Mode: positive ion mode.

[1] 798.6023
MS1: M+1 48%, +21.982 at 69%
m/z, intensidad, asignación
798.6013, 23, C45H85NO8P+ precursor
184.0728, 100, C5H15NO4P+
124.9995, 12, C2H6O4P+
86.0963, 19, C5H12N+
60.0808, 4, C3H10N+
Interpretation: Ion formula C45H85NO8P+; adduct and structure open. Likely class: Glycerophospholipids. (p = 0.99). RT 8.7 min. Collision energy 32.

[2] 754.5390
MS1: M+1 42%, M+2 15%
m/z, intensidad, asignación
614.5215, 5, 
613.5193, 100, C40H69O4+ loss of C2H8NO4P
327.2891, 22, C20H39O3+
184.0729, 8, C5H15NO4P+
119.0852, 7, C9H11+
109.1009, 5, C8H13+
105.0697, 7, C8H9+
95.0854, 12, C7H11+
93.0696, 5, C7H9+
91.0542, 10, C7H7+
85.1011, 5, C6H13+
83.0855, 4, C6H11+
81.0698, 10, C6H9+
79.0541, 6, C6H7+
71.0854, 10, C5H11+
67.0541, 10, C5H7+
57.0700, 12, C4H9+
Interpretation: Ion formula C42H77NO8P+; adduct and structure open. Likely class: Glycerophospholipids. (p = 1.00). RT 8.7 min. Collision energy 32.

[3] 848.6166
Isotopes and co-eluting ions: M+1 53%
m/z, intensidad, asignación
848.6174, 31, C49H87NO8P+ precursor
184.0728, 100, C5H15NO4P+
124.9995, 12, C2H6O4P+
86.0963, 19, C5H12N+
Interpretation: Ion formula C49H87NO8P+; adduct and structure open. Likely class: Glycerophospholipids. (p = 0.99). RT 8.7 min. Collision energy 32.

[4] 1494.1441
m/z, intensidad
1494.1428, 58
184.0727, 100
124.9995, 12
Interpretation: Unassigned. RT 8.7 min. Collision energy 32.

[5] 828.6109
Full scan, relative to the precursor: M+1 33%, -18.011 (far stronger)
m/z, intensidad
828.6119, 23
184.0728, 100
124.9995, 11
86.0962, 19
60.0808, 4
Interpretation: Unknown. RT 8.6 min. Collision energy 32.

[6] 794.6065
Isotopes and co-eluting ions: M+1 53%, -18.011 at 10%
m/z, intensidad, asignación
794.6067, 20, C46H85NO7P+ precursor
653.5438, 5, 
184.0729, 100, C5H15NO4P+
124.9997, 10, C2H6O4P+
86.0963, 20, C5H12N+
60.0808, 5, C3H10N+
Interpretation: Lipid: PC O-38:5 (C46H84NO7P, [M+H]+). RT 8.7 min. Collision energy 32.

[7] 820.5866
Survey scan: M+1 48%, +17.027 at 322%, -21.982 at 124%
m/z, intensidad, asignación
652.5392, 7, 
651.5349, 100, 
184.0728, 32, 
170.0572, 32, 
131.0852, 4, C10H11+
117.0695, 4, C9H9+
109.1009, 5, C8H13+
105.0697, 6, C8H9+
95.0854, 9, C7H11+
93.0697, 6, C7H9+
91.0541, 10, C7H7+
86.0963, 6, C5H12N+
85.1010, 4, C6H13+
81.0697, 8, C6H9+
79.0541, 7, C6H7+
72.0806, 36, C4H10N+
71.0854, 7, C5H11+
67.0541, 8, C5H7+
57.0700, 8, C4H9+
Interpretation: Ion formula probably C45H84NNaO8P+. RT 8.6 min. Collision energy 32.

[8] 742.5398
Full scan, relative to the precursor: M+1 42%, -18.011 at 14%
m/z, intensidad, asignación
602.5203, 5, 
601.5183, 100, C39H69O4+ loss of C2H8NO4P
184.0729, 20, C5H15NO4P+
109.1010, 6, C8H13+
107.0853, 4, C8H11+
95.0854, 13, C7H11+
93.0698, 6, C7H9+
83.0854, 6, C6H11+
81.0698, 14, C6H9+
79.0542, 4, C6H7+
71.0854, 5, C5H11+
69.0697, 7, C5H9+
67.0542, 12, C5H7+
57.0700, 6, C4H9+
55.0543, 5, C4H7+
Interpretation: Ion formula C41H77NO8P+; adduct and structure open. Likely class: Glycerophospholipids. (p = 1.00). RT 8.7 min. Collision energy 32.

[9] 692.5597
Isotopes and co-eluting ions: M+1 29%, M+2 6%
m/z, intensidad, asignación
692.5591, 27, C38H79NO7P+ precursor
184.0728, 100, C5H15NO4P+
124.9995, 10, C2H6O4P+
86.0963, 17, C5H12N+
Interpretation: Level 3: PC O-30:0 | C38H78NO7P | [M+H]+. RT 8.6 min. Collision energy 32.

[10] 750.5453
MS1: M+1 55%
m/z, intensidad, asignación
750.5468, 25, C43H77NO7P+ precursor
609.5272, 30, 
484.2828, 7, C25H43NO6P+
390.2765, 68, 
387.2889, 79, C25H39O3+
364.2607, 34, 
361.2734, 100, C23H37O3+
300.9904, 23, 
292.3004, 6, C20H38N+
266.2844, 9, C18H36N+
203.1788, 8, C15H23+
184.0730, 78, C5H15NO4P+
171.1167, 6, C13H15+
135.1170, 9, C10H15+
133.1010, 9, C10H13+
131.0855, 9, C10H11+
124.9997, 10, C2H6O4P+
121.1010, 12, 
119.0856, 20, C9H11+
117.0703, 8, C9H9+
109.1011, 12, C8H13+
107.0854, 12, C8H11+
105.0697, 18, C8H9+
97.0645, 7, C6H9O+
95.0855, 23, C7H11+
93.0697, 27, C7H9+
91.0542, 21, C7H7+
86.0964, 15, C5H12N+
83.0853, 7, C6H11+
81.0699, 29, C6H9+
79.0541, 25, C6H7+
69.0698, 15, C5H9+
69.0334, 5, C4H5O+
67.0542, 34, C5H7+
57.0338, 7, C3H5O+
55.0545, 9, C4H7+
Interpretation: Ion formula C43H77NO7P+; adduct and structure open. Likely class: Glycerophospholipids. (p = 1.00). RT 8.7 min. Collision energy 32.

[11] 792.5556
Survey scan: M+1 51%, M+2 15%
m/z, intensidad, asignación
792.5544, 6, C45H79NO8P+ precursor
652.5385, 6, 
651.5351, 100, C43H71O4+ loss of C2H8NO4P
131.0852, 6, C10H11+
119.0854, 5, C9H11+
117.0696, 5, C9H9+
109.1010, 5, C8H13+
105.0698, 6, C8H9+
95.0854, 10, C7H11+
93.0698, 7, C7H9+
91.0541, 12, C7H7+
85.1011, 5, C6H13+
81.0698, 9, C6H9+
79.0542, 8, C6H7+
71.0854, 9, C5H11+
67.0542, 10, C5H7+
57.0700, 11, C4H9+
Interpretation: Fragments are those of a phosphatidylethanolamine. Mass fits PE 40:6, C45H78NO8P, as [M+H]+. RT 8.7 min. Collision energy 32.

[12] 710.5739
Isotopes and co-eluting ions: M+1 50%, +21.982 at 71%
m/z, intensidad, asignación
693.5382, 17, 
675.5364, 9, C45H71O4+ loss of H2O + NH3
413.3040, 24, C27H41O3+
389.3056, 12, C25H41O3+
339.2691, 12, C24H35O+
337.2740, 100, C21H37O3+
321.2581, 6, C24H33+
301.0142, 11, 
300.9748, 10, 
215.1776, 9, 
211.9672, 6, 
199.1490, 7, C15H19+
163.1461, 6, 
161.1328, 9, C12H17+
147.1158, 8, C11H15+
145.1006, 14, C11H13+
135.1161, 9, C10H15+
133.1011, 15, C10H13+
131.0854, 13, C10H11+
123.1169, 9, 
121.1010, 15, 
119.0856, 16, C9H11+
117.0697, 9, C9H9+
109.1011, 13, C8H13+
107.0857, 12, C8H11+
105.0697, 13, C8H9+
97.1014, 6, C7H13+
95.0854, 33, C7H11+
93.0699, 18, C7H9+
91.0541, 22, C7H7+
83.0853, 11, C6H11+
81.0697, 35, C6H9+
79.0542, 20, C6H7+
69.0698, 16, C5H9+
67.0540, 44, C5H7+
55.0546, 9, C4H7+
Interpretation: Head-group and chain ions give diacylglycerol: DG 18:2_24:6, C45H72O5, [M+NH4]+. RT 8.7 min. Collision energy 32.

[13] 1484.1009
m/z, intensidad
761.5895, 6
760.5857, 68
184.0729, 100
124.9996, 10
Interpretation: Unassigned. RT 8.7 min. Collision energy 32.

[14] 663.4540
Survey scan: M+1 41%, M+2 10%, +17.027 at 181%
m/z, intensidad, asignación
663.4540, 68, C42H64O4P+ precursor
607.3904, 48, C38H56O4P+ loss of C4H8
551.3273, 33, C34H48O4P+ loss of C8H16
495.2646, 100, C30H40O4P+ loss of C12H24
439.2024, 35, C26H32O4P+
383.1399, 30, C22H24O4P+
327.0776, 60, C18H16O4P+
251.0465, 6, C12H12O4P+
57.0700, 22, C4H9+
Interpretation: Ion formula C42H64O4P+; adduct and structure open. Likely class: Organic phosphoric acids and derivatives. (p = 1.00). RT 8.7 min. Collision energy 32.

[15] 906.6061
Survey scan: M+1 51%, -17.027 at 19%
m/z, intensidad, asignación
630.5536, 8, 
629.5504, 100, C41H73O4+
109.1010, 4, C8H13+
95.0854, 9, C7H11+
93.0698, 7, C7H9+
81.0698, 8, C6H9+
79.0541, 5, C6H7+
71.0854, 6, C5H11+
67.0542, 6, C5H7+
Interpretation: Lipid: PI 38:3 (C47H85O13P, [M+NH4]+). RT 8.6 min. Collision energy 32.

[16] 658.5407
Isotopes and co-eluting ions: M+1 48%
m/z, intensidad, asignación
641.5146, 19, C41H69O5+ loss of NH3
623.5038, 28, C41H67O4+ loss of H2O + NH3
387.2898, 5, C25H39O3+
361.2732, 16, C23H37O3+
337.2733, 100, C21H37O3+
311.2584, 9, C19H35O3+
287.2367, 19, C20H31O+
269.2261, 13, C20H29+
203.1791, 11, C15H23+
175.1479, 5, C13H19+
171.1166, 5, C13H15+
161.1323, 5, C12H17+
147.1168, 7, C11H15+
145.1011, 7, C11H13+
135.1164, 6, C10H15+
133.1009, 13, C10H13+
131.0852, 9, C10H11+
123.1164, 6, 
121.1010, 12, 
119.0853, 14, C9H11+
117.0696, 6, C9H9+
109.1010, 12, C8H13+
107.0854, 10, C8H11+
105.0697, 14, C8H9+
97.1011, 5, C7H13+
95.0854, 27, C7H11+
93.0698, 17, C7H9+
91.0541, 17, C7H7+
83.0854, 11, C6H11+
81.0698, 36, C6H9+
79.0541, 14, C6H7+
69.0698, 16, C5H9+
67.0542, 33, C5H7+
57.0700, 5, C4H9+
57.0336, 5, C3H5O+
55.0544, 10, C4H7+
Interpretation: Head-group and chain ions give diacylglycerol: DG 18:2_20:4, C41H68O5, [M+NH4]+. Chain lengths come from the fragments; sn-positions and double-bond positions are open. RT 8.6 min. Collision energy 32.

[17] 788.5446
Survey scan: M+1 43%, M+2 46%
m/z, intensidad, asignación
604.5372, 6, 
603.5339, 100, C39H71O4+ loss of C3H8NO6P
186.0775, 4, 
185.0764, 6, 
184.0729, 39, 
124.9996, 5, 
123.1165, 4, 
109.1010, 7, C8H13+
97.1011, 4, C7H13+
95.0854, 14, C7H11+
86.0963, 8, 
85.1010, 5, C6H13+
83.0854, 5, C6H11+
81.0698, 16, C6H9+
71.0854, 8, C5H11+
69.0698, 5, C5H9+
67.0540, 13, C5H7+
57.0700, 9, C4H9+
Interpretation: Level 3: PS 36:2 | C42H78NO10P | [M+H]+. Sum composition; the individual chains are not resolved. RT 8.6 min. Collision energy 32.

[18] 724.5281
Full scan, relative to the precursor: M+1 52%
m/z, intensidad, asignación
724.5281, 11, C41H75NO7P+ precursor
583.5087, 15, C39H67O3+ loss of C2H8NO4P
484.2823, 6, C25H43NO6P+
364.2606, 58, 
361.2733, 100, C23H37O3+
279.2682, 5, C19H35O+
269.2267, 4, C20H29+
266.2838, 11, C18H36N+
203.1791, 8, C15H23+
133.1009, 7, C10H13+
131.0852, 6, C10H11+
129.0541, 5, C6H9O3+
121.1010, 8, 
119.0853, 12, C9H11+
117.0695, 5, C9H9+
109.1011, 5, C8H13+
107.0853, 8, C8H11+
105.0697, 11, C8H9+
97.0647, 6, C6H9O+
95.0854, 14, C7H11+
93.0698, 14, C7H9+
91.0541, 17, C7H7+
83.0855, 5, C6H11+
81.0698, 16, C6H9+
79.0541, 16, C6H7+
69.0697, 9, C5H9+
67.0542, 18, C5H7+
55.0544, 6, C4H7+
Interpretation: [M+H]+ of PE O-36:5, C41H74NO7P. (p = 0.98). RT 8.7 min. Collision energy 32.

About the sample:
Organism or sample type: Mus musculus
MS platform: Thermo Q Exactive HF hybrid Orbitrap
Sample: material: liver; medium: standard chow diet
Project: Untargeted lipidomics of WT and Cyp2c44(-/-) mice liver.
